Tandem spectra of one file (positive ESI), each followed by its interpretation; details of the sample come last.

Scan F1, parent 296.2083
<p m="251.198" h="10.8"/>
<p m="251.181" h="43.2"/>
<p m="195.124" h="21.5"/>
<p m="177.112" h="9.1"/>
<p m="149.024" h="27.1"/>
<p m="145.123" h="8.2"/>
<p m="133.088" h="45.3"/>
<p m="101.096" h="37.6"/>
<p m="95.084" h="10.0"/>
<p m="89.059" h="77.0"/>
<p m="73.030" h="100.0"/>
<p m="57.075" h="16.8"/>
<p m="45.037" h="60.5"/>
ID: The ion is C13H30NO6+. RT 9.6 min.
Assigned peaks: 195.124: C8H19O5+; 177.112: C8H17O4+; 145.123: C8H17O2+; 101.096: C6H13O+; 95.084: C7H11+; 89.059: C4H9O2+; 73.030: C3H5O2+

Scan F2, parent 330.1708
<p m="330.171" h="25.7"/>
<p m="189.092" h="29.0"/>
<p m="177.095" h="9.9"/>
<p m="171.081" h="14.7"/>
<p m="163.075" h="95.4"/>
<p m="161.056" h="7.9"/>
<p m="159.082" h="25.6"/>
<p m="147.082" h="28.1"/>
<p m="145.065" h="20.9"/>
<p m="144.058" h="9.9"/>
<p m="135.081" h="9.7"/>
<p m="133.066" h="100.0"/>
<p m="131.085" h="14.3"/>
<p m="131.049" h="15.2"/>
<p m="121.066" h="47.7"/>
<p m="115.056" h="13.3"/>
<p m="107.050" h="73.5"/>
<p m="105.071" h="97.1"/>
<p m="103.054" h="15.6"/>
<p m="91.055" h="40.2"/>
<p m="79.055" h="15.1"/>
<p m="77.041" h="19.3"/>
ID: Level 3: C19H20O4 | [M+NH4]+ | 2,2`-{Methylenebis[(4,1-phenylene)oxymethylene]}bis(oxirane) or isomer | c1cc(OCC2CO2)ccc1Cc1ccc(OCC2CO2)cc1. RT 9.5 min.
Assigned peaks: 330.171: C19H24NO4+ (precursor); 189.092: C12H13O2+; 171.081: C12H11O+; 163.075: C10H11O2+; 159.082: C11H11O+; 147.082: C10H11O+; 145.065: C10H9O+; 133.066: C9H9O+; 121.066: C8H9O+; 107.050: C7H7O+; 103.054: C8H7+; 91.055: C7H7+; 79.055: C6H7+

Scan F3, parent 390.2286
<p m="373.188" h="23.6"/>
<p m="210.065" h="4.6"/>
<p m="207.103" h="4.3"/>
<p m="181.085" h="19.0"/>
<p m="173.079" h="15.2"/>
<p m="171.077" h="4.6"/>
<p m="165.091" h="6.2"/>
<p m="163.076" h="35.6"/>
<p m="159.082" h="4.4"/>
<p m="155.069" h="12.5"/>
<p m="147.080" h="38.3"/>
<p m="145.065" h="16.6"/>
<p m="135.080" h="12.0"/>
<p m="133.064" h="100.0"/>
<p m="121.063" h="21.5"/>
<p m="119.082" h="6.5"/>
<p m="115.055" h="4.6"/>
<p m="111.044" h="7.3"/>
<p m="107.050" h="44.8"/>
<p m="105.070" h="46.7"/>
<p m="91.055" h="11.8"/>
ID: The ion is C22H32NO5+. RT 9.7 min.
Assigned peaks: 207.103: C12H15O3+; 181.085: C10H13O3+; 165.091: C10H13O2+; 163.076: C10H11O2+; 159.082: C11H11O+; 155.069: C8H11O3+; 147.080: C10H11O+; 145.065: C10H9O+; 135.080: C9H11O+; 133.064: C9H9O+; 115.055: C9H7+; 111.044: C6H7O2+; 107.050: C7H7O+; 105.070: C8H9+; 91.055: C7H7+

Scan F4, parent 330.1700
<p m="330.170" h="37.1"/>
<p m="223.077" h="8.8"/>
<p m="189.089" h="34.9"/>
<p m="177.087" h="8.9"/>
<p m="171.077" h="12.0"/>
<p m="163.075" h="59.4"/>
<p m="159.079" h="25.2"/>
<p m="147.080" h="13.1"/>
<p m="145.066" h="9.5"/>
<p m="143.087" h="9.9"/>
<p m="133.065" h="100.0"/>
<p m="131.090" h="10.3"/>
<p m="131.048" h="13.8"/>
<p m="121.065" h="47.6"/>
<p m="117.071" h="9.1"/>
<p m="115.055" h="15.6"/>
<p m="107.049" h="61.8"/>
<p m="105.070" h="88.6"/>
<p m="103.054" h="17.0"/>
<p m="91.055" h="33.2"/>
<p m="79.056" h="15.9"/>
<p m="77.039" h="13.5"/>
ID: Level 3: C19H20O4 | [M+NH4]+ | 2,2`-{Methylenebis[(4,1-phenylene)oxymethylene]}bis(oxirane) or isomer | c1cc(OCC2CO2)ccc1Cc1ccc(OCC2CO2)cc1. RT 9.6 min.
Assigned peaks: 330.170: C19H24NO4+ (precursor); 163.075: C10H11O2+; 159.079: C11H11O+; 147.080: C10H11O+; 145.066: C10H9O+; 143.087: C11H11+; 133.065: C9H9O+; 121.065: C8H9O+; 117.071: C9H9+; 115.055: C9H7+; 107.049: C7H7O+; 103.054: C8H7+; 91.055: C7H7+; 79.056: C6H7+; 77.039: C6H5+

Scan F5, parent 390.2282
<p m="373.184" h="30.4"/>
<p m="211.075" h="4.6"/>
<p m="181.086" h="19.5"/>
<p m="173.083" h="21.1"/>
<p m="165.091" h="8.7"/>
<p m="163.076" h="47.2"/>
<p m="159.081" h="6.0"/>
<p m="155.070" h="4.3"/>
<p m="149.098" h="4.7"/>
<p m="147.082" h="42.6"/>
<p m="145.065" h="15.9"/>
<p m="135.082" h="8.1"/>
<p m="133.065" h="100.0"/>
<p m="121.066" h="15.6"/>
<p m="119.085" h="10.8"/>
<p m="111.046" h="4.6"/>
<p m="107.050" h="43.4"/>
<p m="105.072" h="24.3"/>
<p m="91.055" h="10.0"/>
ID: The ion is C22H32NO5+. RT 9.5 min.
Assigned peaks: 211.075: C14H11O2+; 181.086: C10H13O3+; 165.091: C10H13O2+; 163.076: C10H11O2+; 159.081: C11H11O+; 155.070: C8H11O3+; 145.065: C10H9O+; 135.082: C9H11O+; 133.065: C9H9O+; 121.066: C8H9O+; 119.085: C9H11+; 107.050: C7H7O+; 105.072: C8H9+; 91.055: C7H7+

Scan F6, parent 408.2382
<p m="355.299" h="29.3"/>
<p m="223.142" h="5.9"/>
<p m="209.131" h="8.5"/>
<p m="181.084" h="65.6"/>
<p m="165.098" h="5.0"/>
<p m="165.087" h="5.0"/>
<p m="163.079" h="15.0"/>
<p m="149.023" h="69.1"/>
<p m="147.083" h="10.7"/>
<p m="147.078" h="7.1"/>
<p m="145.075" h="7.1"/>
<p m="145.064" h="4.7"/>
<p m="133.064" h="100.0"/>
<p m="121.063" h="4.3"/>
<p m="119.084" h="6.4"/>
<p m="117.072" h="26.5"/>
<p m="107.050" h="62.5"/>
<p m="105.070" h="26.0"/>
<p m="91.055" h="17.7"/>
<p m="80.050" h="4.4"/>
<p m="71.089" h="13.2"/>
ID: C22H34NO6+; most likely C22H30O6 as [M+NH4]+. No structure assigned. RT 9.6 min.
Assigned peaks: 149.023: C8H5O3+; 145.064: C10H9O+; 133.064: C9H9O+; 107.050: C7H7O+; 105.070: C8H9+; 91.055: C7H7+

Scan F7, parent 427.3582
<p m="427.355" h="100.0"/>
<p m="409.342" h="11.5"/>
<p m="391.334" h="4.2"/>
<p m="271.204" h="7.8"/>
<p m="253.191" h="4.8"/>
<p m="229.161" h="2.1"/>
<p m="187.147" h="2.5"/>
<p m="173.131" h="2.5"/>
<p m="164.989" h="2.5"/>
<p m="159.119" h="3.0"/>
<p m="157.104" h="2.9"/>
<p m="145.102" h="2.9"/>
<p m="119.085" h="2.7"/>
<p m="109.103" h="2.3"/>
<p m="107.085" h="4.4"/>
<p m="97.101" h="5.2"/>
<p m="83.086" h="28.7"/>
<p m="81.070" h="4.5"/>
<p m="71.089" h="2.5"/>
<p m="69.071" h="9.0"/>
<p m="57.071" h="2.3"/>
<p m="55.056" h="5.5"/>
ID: C29H47O2+; most likely C29H46O2 as [M+H]+. No structure assigned. Likely class: Steroids and steroid derivatives. RT 9.7 min.
Ranked candidates for C29H46O2 [M+H]+: 6-Hydroxystigmasta-4,22-dien-3-one, CCC(C=CC(C)C1CCC2C3CC(O)C4=CC(=O)CCC4(C)C3CCC12C)C(C)C 10%; 7-Oxostigmasterol, CCC(C=CC(C)C1CCC2C3C(=O)C=C4CC(O)CCC4(C)C3CCC12C)C(C)C 10%; CCC(C=CC(C)C1CCC2C3CC(=O)C4CC5OC5CC4(C)C3CCC12C)C(C)C 7%; CCC(C=CC(C)C1CCC2C3CC=C4CC(O)CC(=O)C4(C)C3CCC12C)C(C)C 4%; something else 69%
Assigned peaks: 427.355: C29H47O2+ (precursor); 391.334: C29H43+ (2 H2O lost); 271.204: C19H27O+; 229.161: C16H21O+; 187.147: C14H19+; 159.119: C12H15+; 145.102: C11H13+; 119.085: C9H11+; 109.103: C8H13+; 107.085: C8H11+; 97.101: C7H13+; 83.086: C6H11+; 81.070: C6H9+; 69.071: C5H9+; 57.071: C4H9+

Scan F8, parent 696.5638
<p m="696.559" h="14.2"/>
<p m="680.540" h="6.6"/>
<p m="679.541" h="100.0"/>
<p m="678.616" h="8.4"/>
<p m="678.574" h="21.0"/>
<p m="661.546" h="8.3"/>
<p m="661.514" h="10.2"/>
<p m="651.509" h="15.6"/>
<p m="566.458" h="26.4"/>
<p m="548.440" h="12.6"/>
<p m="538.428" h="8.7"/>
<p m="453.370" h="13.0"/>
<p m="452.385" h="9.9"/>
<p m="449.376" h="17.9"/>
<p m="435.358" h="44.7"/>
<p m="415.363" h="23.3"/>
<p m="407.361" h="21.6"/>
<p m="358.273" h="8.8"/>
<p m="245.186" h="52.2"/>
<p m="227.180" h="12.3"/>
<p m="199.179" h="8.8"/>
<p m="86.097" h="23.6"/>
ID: C38H74N5O6+; most likely C38H70N4O6 as [M+NH4]+. No structure assigned. RT 9.7 min.
Assigned peaks: 696.559: C38H74N5O6+ (precursor); 679.541: C38H71N4O6+ (NH3 lost); 651.509: C36H67N4O6+ (C2H7N lost); 449.376: C27H49N2O3+; 415.363: C22H47N4O3+; 245.186: C12H25N2O3+; 227.180: C17H23+; 86.097: C5H12N+

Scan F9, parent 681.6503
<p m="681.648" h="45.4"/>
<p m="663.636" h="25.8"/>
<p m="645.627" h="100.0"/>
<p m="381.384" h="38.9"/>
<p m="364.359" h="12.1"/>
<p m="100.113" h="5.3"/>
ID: C42H85N2O4+; most likely C42H84N2O4 as [M+H]+. No structure assigned. Likely class: Fatty Acyls. RT 9.6 min.
Ranked candidates for C42H84N2O4 [M+H]+: CCCCCCC(O)CCCCCCCCCCC(=O)NCCCCCCNC(=O)CCCCCCCCCCC(O)CCCCCC 46%; CCCCCCCCC(O)CCCCCCCCC(=O)NCCCCCCNC(=O)CCCCCCCCC(O)CCCCCCCC 5%; something else 49%
Assigned peaks: 681.648: C42H85N2O4+ (precursor); 663.636: C42H83N2O3+ (H2O lost); 645.627: C42H81N2O2+ (2 H2O lost); 381.384: C24H49N2O+; 364.359: C24H46NO+; 100.113: C6H14N+

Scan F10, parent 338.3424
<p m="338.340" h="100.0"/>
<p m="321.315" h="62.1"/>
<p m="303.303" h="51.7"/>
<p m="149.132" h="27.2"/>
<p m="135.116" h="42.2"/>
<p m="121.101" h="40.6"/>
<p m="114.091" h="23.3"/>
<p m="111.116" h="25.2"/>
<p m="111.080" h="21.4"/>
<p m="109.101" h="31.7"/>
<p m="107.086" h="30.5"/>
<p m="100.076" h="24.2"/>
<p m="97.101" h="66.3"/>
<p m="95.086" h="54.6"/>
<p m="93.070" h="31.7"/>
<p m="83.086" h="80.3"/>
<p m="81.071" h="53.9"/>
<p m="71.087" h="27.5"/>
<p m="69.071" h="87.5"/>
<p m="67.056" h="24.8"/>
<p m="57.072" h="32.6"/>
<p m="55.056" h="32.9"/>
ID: The ion is C22H44NO+. Likely class: Fatty Acyls. RT 9.8 min.
Assigned peaks: 338.340: C22H44NO+ (precursor); 321.315: C22H41O+ (NH3 lost); 303.303: C22H39+ (H2O + NH3 lost); 149.132: C11H17+; 135.116: C10H15+; 121.101: C9H13+; 114.091: C6H12NO+; 111.116: C8H15+; 111.080: C7H11O+; 109.101: C8H13+; 107.086: C8H11+; 100.076: C5H10NO+; 97.101: C7H13+; 95.086: C7H11+; 93.070: C7H9+; 83.086: C6H11+; 81.071: C6H9+; 71.087: C5H11+; 69.071: C5H9+; 67.056: C5H7+

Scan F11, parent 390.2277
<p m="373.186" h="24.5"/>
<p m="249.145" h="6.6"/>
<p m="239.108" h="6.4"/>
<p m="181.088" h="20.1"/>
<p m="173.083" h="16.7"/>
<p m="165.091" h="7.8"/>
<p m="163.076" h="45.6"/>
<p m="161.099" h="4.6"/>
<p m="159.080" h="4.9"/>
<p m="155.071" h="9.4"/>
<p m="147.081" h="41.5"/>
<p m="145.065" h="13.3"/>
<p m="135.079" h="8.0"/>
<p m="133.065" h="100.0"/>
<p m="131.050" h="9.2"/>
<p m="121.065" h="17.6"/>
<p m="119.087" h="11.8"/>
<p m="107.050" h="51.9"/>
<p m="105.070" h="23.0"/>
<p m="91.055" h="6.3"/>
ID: The ion is C22H32NO5+. RT 9.6 min.
Assigned peaks: 181.088: C10H13O3+; 173.083: C8H13O4+; 165.091: C10H13O2+; 163.076: C10H11O2+; 159.080: C11H11O+; 155.071: C8H11O3+; 147.081: C10H11O+; 145.065: C10H9O+; 135.079: C9H11O+; 133.065: C9H9O+; 131.050: C9H7O+; 121.065: C8H9O+; 119.087: C9H11+; 107.050: C7H7O+; 105.070: C8H9+; 91.055: C7H7+

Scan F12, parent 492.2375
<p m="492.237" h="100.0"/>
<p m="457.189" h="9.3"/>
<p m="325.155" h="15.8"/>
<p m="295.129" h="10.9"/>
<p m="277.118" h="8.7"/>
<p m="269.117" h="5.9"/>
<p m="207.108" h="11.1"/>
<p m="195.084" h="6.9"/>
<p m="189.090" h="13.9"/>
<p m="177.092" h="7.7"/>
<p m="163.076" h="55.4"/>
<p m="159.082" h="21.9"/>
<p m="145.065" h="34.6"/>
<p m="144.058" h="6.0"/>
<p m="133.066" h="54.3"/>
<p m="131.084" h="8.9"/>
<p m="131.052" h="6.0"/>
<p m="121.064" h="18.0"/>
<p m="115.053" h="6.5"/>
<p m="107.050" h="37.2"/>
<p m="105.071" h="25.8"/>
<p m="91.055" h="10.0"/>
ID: The ion is C29H34NO6+. RT 9.5 min.
Assigned peaks: 492.237: C29H34NO6+ (precursor); 269.117: C17H17O3+; 189.090: C12H13O2+; 177.092: C11H13O2+; 163.076: C10H11O2+; 145.065: C10H9O+; 133.066: C9H9O+; 121.064: C8H9O+; 115.053: C9H7+; 107.050: C7H7O+; 105.071: C8H9+; 91.055: C7H7+

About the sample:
Source given for the study: unidentified soil organisms
Acquired on: TripleTOF 5600
Sample: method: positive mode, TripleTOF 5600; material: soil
Dataset: Nitrogen deposition soil samples
Repository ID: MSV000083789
